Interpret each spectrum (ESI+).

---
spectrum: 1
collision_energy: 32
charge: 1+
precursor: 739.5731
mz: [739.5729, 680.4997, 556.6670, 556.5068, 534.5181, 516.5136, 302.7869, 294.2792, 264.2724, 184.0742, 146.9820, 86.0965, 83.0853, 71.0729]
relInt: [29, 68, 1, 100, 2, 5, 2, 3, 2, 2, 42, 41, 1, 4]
ion: ["C40H81N2NaO6P+ (precursor)", "C37H72NNaO6P+ (loss of C3H9N)", null, "C35H67NNaO2+", null, null, null, null, null, null, "C2H5NaO4P+", "C5H12N+", null, null]
Assignment: Likely formula C40H81N2O6P ([M+Na]+, ion C40H81N2NaO6P+). (p = 0.98). Retention time: 18.1 min.

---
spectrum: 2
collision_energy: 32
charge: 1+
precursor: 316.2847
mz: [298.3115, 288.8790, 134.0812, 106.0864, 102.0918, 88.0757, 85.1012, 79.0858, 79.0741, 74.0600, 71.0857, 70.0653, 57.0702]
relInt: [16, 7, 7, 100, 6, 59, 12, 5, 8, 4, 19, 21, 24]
ion: [null, null, "C5H12NO3+", "C4H12NO2+", "C5H12NO+", "C4H10NO+", "C6H13+", null, null, "C3H8NO+", "C5H11+", "C4H8N+", "C4H9+"]
Assignment: Composition C18H38NO3+; not identified further. (p = 1.00). Retention time: 17.2 min.
Possible structures for C18H37NO3 [M+H]+ (probability): N,N-bis(2-hydroxyethyl)tetradecanamide, CCCCCCCCCCCCCC(=O)N(CCO)CCO: 25% | none of these: 75%

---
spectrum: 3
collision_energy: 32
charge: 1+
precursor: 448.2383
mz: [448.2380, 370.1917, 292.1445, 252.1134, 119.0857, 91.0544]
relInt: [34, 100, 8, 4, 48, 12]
ion: ["C30H30N3O+ (precursor)", "C24H24N3O+ (loss of C6H6)", "C18H18N3O+", "C15H14N3O+", "C9H11+ (piece *C(C)(C)c1ccccc1)", "C7H7+"]
Assignment: C30H29N3O, seen as [M+H]+. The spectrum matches 2-(2H-Benzotriazol-2-yl)-4,6-bis(1-methyl-1-phenylethyl)phenol, CC(C)(c1ccccc1)c1cc(-n2nc3ccccc3n2)c(O)c(C(C)(C)c2ccccc2)c1 (MSI level 2). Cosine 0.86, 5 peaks. Retention time: 17.3 min.

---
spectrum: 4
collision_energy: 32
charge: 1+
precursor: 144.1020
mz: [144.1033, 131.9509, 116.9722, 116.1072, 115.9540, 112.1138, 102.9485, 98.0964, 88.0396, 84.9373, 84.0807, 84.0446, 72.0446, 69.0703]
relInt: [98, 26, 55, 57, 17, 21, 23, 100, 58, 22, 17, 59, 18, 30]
ion: ["C7H14NO2+ (precursor)", null, null, "C6H14NO+ (loss of CO)", null, null, null, "C6H12N+ (loss of CH2O2)", "C3H6NO2+ (loss of C4H8)", null, "C5H10N+ (loss of C2H4O2)", "C4H6NO+ (loss of C3H8O)", "C3H6NO+ (loss of C4H8O)", "C5H9+ (loss of C2H5NO2)"]
Assignment: Composition C7H14NO2+; not identified further. (p = 0.98). Retention time: 18.2 min.

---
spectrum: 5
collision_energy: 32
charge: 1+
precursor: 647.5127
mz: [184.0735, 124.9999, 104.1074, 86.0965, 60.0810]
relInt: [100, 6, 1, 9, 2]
ion: ["C5H15NO4P+", "C2H6O4P+", null, "C5H12N+", null]
Assignment: Lipid: SM 30:1;O2 (C35H71N2O6P, [M+H]+). Retention time: 17.1 min.

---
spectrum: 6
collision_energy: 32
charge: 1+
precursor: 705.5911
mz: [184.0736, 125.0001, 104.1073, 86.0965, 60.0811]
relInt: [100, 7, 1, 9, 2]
ion: ["C5H15NO4P+", "C2H6O4P+", null, "C5H12N+", null]
Assignment: Level 3: SM 34:0;O2 | C39H81N2O6P | [M+H]+. Retention time: 18.1 min.

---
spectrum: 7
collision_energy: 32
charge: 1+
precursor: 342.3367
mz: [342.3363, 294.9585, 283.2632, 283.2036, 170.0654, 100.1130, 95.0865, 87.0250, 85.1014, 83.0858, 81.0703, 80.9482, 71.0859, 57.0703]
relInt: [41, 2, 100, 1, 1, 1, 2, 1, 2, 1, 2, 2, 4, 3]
ion: ["C21H44NO2+ (precursor)", null, "C18H35O2+ (loss of C3H9N)", null, null, null, null, null, null, null, null, null, null, null]
Assignment: Likely formula C21H44NO2 ([M]+, ion C21H44NO2+). (p = 0.95). Retention time: 16.9 min.
Possible structures for C21H44NO2 [M]+ (probability): hexadecanoylcholine, CCCCCCCCCCCCCCCC(=O)OCC[N+](C)(C)C: 54% | none of these: 46%

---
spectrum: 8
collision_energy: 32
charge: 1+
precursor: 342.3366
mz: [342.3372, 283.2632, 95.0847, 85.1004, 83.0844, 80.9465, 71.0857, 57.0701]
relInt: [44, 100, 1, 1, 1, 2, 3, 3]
ion: ["C21H44NO2+ (precursor)", "C18H35O2+ (loss of C3H9N)", null, null, null, null, null, null]
Assignment: Likely formula C21H44NO2 ([M]+, ion C21H44NO2+). (p = 0.95). Retention time: 17.3 min.
Possible structures for C21H44NO2 [M]+ (probability): hexadecanoylcholine, CCCCCCCCCCCCCCCC(=O)OCC[N+](C)(C)C: 54% | none of these: 46%

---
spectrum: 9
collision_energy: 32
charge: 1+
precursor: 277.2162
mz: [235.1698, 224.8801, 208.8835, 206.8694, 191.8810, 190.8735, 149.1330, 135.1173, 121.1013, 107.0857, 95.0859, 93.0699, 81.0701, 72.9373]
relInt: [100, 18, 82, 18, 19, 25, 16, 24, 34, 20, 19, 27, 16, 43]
ion: ["C15H23O2+ (loss of C3H6)", null, null, null, null, null, "C11H17+", "C10H15+", "C9H13+", "C8H11+", "C7H11+", "C7H9+", "C6H9+", null]
Assignment: Composition C18H29O2+; not identified further. (p = 0.97). Retention time: 16.7 min.

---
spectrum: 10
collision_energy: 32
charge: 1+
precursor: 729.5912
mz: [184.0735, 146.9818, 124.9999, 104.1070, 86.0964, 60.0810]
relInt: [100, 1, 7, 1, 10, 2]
ion: ["C5H15NO4P+", null, "C2H6O4P+", null, "C5H12N+", null]
Assignment: Fragments are those of a sphingomyelin. Mass fits SM 36:2;O2, C41H81N2O6P, as [M+H]+. Retention time: 18.0 min.

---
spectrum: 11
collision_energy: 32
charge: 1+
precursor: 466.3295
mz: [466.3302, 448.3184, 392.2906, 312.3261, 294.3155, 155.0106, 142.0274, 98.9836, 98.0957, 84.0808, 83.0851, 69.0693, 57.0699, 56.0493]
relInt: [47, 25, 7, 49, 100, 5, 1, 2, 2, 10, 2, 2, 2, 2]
ion: ["C23H49NO6P+ (precursor)", "C23H47NO5P+ (loss of H2O)", null, "C20H42NO+", "C20H40N+", "C3H8O5P+", null, null, null, "C5H10N+", null, null, null, null]
Assignment: Likely formula C23H48NO6P ([M+H]+, ion C23H49NO6P+). (p = 0.97). Retention time: 16.5 min.

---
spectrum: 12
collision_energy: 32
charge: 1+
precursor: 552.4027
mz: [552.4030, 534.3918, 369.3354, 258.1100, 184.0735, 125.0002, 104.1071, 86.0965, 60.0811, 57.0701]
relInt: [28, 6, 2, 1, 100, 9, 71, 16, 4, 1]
ion: ["C28H59NO7P+ (precursor)", "C28H57NO6P+ (loss of H2O)", null, null, "C5H15NO4P+", "C2H6O4P+", "C5H14NO+", "C5H12N+", null, null]
Assignment: LPC 20:0, C28H58NO7P, [M+H]+; lysophosphatidylcholine by its class-specific fragments. Retention time: 16.7 min.

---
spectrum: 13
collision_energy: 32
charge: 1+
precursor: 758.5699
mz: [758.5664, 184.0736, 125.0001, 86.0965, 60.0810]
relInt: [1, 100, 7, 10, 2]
ion: ["C42H81NO8P+ (precursor)", "C5H15NO4P+", "C2H6O4P+", "C5H12N+", null]
Assignment: Lipid PC 34:2 (C42H80NO8P, [M+H]+); chains and positions are not fixed. (p = 0.98). Retention time: 18.2 min.

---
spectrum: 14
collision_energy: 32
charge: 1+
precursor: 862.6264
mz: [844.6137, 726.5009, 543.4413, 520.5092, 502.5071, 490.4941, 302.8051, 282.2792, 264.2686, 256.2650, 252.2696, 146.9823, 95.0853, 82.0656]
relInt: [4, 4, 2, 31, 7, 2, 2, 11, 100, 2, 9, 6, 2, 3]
ion: ["C46H86NO12+ (loss of H2O)", null, null, "C34H66NO2+", null, null, null, "C18H36NO+", "C18H34N+", null, "C17H34N+", null, "C7H11+", "C5H8N+"]
Assignment: [M+H]+ of C46H87NO13. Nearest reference: Hex2Cer 18:1;O2/16:0; the fit is partial. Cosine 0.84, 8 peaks. Retention time: 17.6 min.

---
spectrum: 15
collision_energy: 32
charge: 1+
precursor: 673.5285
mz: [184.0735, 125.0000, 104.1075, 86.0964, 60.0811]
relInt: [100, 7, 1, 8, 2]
ion: ["C5H15NO4P+", "C2H6O4P+", null, "C5H12N+", null]
Assignment: sphingomyelin; SM 32:2;O2; C37H73N2O6P; [M+H]+. Retention time: 17.2 min.

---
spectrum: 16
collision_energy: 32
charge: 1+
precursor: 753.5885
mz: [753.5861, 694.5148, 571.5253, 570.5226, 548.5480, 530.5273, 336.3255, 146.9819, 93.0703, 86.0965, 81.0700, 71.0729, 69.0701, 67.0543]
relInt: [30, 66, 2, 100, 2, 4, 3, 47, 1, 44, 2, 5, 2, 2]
ion: ["C41H83N2NaO6P+ (precursor)", "C38H74NNaO6P+ (loss of C3H9N)", null, "C36H69NNaO2+", null, "C34H69NNaO+", null, "C2H5NaO4P+", null, "C5H12N+", null, null, null, null]
Assignment: Lipid SM 36:1;O2 (C41H83N2O6P, [M+Na]+); chains and positions are not fixed. (p = 0.98). Retention time: 18.4 min.

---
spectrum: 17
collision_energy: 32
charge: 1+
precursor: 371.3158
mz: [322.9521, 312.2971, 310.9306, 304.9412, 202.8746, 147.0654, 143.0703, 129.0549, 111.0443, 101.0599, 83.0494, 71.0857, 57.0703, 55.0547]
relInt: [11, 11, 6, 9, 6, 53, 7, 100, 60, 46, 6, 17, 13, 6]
ion: [null, null, null, null, null, "C6H11O4+", null, "C6H9O3+", "C6H7O2+", "C5H9O2+", "C5H7O+", "C5H11+", "C4H9+", "C4H7+"]
Assignment: Tentative: Di(2-ethylhexyl) adipate (C22H42O4, [M+H]+), CCCCC(CC)COC(=O)CCCCC(=O)OCC(CC)CCCC, or a close isomer. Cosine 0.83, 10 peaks. Retention time: 16.9 min.

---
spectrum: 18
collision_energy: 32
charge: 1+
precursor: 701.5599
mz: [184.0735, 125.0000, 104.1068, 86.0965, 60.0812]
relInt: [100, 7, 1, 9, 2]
ion: ["C5H15NO4P+", "C2H6O4P+", null, "C5H12N+", null]
Assignment: Level 3: SM 34:2;O2 | C39H77N2O6P | [M+H]+. Retention time: 17.6 min.

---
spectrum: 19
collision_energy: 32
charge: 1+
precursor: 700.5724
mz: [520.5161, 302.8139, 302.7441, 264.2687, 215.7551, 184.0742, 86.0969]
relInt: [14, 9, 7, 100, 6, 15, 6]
ion: [null, null, null, "C18H34N+", null, null, null]
Assignment: Head-group and chain ions give hexosylceramide: HexCer 18:1;O2/16:0, C40H77NO8, [M+H]+. Retention time: 17.8 min.

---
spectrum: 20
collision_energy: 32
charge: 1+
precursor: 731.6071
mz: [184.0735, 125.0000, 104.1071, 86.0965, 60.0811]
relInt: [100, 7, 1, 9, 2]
ion: ["C5H15NO4P+", "C2H6O4P+", null, "C5H12N+", null]
Assignment: Lipid: SM 36:1;O2 (C41H83N2O6P, [M+H]+). Retention time: 18.4 min.

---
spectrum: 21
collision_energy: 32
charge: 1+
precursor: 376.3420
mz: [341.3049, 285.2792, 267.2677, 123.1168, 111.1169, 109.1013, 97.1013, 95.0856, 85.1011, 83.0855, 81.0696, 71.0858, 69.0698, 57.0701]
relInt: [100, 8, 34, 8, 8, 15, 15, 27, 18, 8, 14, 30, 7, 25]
ion: ["C21H41O3+ (loss of H2O + NH3)", "C18H37O2+ (loss of C3H9NO2)", "C18H35O+", "C9H15+", "C8H15+", "C8H13+", "C7H13+", "C7H11+", "C6H13+", "C6H11+", "C6H9+", "C5H11+", null, null]
Assignment: [M+NH4]+ of C21H42O4. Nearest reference: MG 18:0; the fit is partial. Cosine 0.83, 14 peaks. Retention time: 16.7 min.

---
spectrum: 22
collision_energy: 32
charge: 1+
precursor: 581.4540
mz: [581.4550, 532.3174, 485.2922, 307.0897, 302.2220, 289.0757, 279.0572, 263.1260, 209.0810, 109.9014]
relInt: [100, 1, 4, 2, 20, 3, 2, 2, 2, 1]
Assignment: Not annotated. Retention time: 17.7 min.

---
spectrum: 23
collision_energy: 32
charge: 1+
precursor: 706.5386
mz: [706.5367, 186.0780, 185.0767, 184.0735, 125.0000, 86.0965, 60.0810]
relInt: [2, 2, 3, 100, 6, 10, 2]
ion: ["C38H77NO8P+ (precursor)", null, null, "C5H15NO4P+", "C2H6O4P+", "C5H12N+", null]
Assignment: [M+H]+ of PC 30:0, C38H76NO8P (rule-based lipid annotation). Sum composition; the individual chains are not resolved. Retention time: 17.9 min.

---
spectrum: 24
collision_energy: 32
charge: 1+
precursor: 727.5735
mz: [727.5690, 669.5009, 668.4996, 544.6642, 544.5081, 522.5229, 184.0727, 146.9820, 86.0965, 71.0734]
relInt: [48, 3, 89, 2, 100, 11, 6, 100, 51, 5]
ion: ["C39H81N2NaO6P+ (precursor)", null, "C36H72NNaO6P+ (loss of C3H9N)", null, null, null, null, "C2H5NaO4P+", "C5H12N+", null]
Assignment: Likely formula C39H81N2O6P ([M+Na]+, ion C39H81N2NaO6P+). (p = 0.91). Retention time: 18.1 min.

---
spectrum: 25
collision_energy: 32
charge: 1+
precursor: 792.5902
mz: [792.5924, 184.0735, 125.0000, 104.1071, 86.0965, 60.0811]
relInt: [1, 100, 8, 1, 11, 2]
ion: ["C46H83NO7P+ (precursor)", "C5H15NO4P+", "C2H6O4P+", null, "C5H12N+", null]
Assignment: Level 3: PC O-38:6 | C46H82NO7P | [M+H]+. Retention time: 18.4 min.

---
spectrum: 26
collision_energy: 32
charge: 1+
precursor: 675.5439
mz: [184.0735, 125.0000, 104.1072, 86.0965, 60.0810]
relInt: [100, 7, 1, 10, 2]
ion: ["C5H15NO4P+", "C2H6O4P+", null, "C5H12N+", null]
Assignment: sphingomyelin; SM 32:1;O2; C37H75N2O6P; [M+H]+. Retention time: 17.4 min.

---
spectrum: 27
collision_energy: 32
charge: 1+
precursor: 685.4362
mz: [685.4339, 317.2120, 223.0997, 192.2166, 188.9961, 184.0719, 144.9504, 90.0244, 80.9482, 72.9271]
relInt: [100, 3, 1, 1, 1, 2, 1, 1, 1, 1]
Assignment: Not annotated. Retention time: 17.3 min.

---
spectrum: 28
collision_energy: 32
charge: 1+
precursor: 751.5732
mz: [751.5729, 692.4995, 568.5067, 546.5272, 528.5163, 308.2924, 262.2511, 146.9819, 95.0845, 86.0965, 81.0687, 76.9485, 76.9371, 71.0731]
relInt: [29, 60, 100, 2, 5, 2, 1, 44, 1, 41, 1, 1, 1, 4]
ion: ["C41H81N2NaO6P+ (precursor)", "C38H72NNaO6P+ (loss of C3H9N)", "C36H67NNaO2+", null, null, null, null, "C2H5NaO4P+", null, "C5H12N+", null, null, null, null]
Assignment: Likely formula C41H81N2O6P ([M+Na]+, ion C41H81N2NaO6P+). (p = 0.98). Retention time: 18.0 min.

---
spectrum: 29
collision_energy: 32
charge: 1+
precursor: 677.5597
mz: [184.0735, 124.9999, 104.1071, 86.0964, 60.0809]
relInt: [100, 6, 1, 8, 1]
ion: ["C5H15NO4P+", "C2H6O4P+", null, "C5H12N+", null]
Assignment: [M+H]+ of SM 32:0;O2, C37H77N2O6P (rule-based lipid annotation). Retention time: 17.6 min.

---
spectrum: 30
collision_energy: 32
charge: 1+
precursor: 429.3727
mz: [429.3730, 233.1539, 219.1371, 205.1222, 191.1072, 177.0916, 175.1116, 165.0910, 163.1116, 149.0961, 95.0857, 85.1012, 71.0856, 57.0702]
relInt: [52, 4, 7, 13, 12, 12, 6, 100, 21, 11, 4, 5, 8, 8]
ion: ["C29H49O2+ (precursor)", null, null, "C13H17O2+", "C12H15O2+", "C11H13O2+", "C12H15O+", "C10H13O2+", "C11H15O+", "C10H13O+", "C7H11+", "C6H13+", "C5H11+", "C4H9+"]
Assignment: Composition C29H49O2+; not identified further. Likely class: Prenol lipids. (p = 0.98). Retention time: 17.7 min.

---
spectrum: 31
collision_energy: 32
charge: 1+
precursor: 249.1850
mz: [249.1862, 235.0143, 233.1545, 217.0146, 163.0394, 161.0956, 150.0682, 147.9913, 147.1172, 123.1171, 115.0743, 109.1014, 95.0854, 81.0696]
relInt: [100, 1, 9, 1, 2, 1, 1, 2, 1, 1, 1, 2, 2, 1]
ion: ["C16H25O2+ (precursor)", null, "C15H21O2+ (loss of CH4)", null, null, "C11H13O+ (loss of C5H12O)", "C9H10O2+•", null, "C11H15+", "C9H15+", null, "C8H13+", "C7H11+", "C6H9+"]
Assignment: Composition C16H25O2+; not identified further. (p = 0.94). Retention time: 17.2 min.

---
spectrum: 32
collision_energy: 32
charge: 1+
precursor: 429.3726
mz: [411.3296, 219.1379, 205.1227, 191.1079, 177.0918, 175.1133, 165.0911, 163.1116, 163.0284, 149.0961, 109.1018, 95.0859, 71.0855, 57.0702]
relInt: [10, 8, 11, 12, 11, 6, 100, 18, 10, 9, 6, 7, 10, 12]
ion: [null, "C14H19O2+", "C13H17O2+", null, "C11H13O2+", null, "C10H13O2+", "C11H15O+", null, "C10H13O+", "C8H13+", "C7H11+", "C5H11+", "C4H9+"]
Assignment: Composition C29H49O2+; not identified further. (p = 0.99). Retention time: 16.7 min.
Possible structures (probability): Cc1c(C)c2c(c(C)c1O)C=CC(C)(CCCC(C)CCCC(C)CCCC(C)C)O2 as [M+H]+: 12% | Tocopherylquinone, CC1=C(C)C(=O)C(CCC(C)(O)CCCC(C)CCCC(C)CCCC(C)C)=C(C)C1=O as [M+H-H2O]+: 9% | Cc1c(C)c2c(c(C)c1O)CCC(C)(CCCC(C)CCCC(C)CCCC(C)(C)O)O2 as [M+H-H2O]+: 4% | 13-hydroxy-alpha-tocopherol, Cc1c(C)c2c(c(C)c1O)CCC(C)(CCCC(C)CCCC(C)CCCC(C)CO)O2 as [M+H-H2O]+: 3% | none of these: 72%

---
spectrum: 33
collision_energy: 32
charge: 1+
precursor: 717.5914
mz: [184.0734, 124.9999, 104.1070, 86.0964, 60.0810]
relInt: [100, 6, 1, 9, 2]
ion: ["C5H15NO4P+", "C2H6O4P+", null, "C5H12N+", null]
Assignment: Lipid: SM 35:1;O2 (C40H81N2O6P, [M+H]+). Retention time: 18.1 min.

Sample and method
Species: Homo sapiens
MS platform: Thermo Q Exactive HF-X Orbitrap
Material: NIST SRM 1950 blood plasma
Run type: standard
Run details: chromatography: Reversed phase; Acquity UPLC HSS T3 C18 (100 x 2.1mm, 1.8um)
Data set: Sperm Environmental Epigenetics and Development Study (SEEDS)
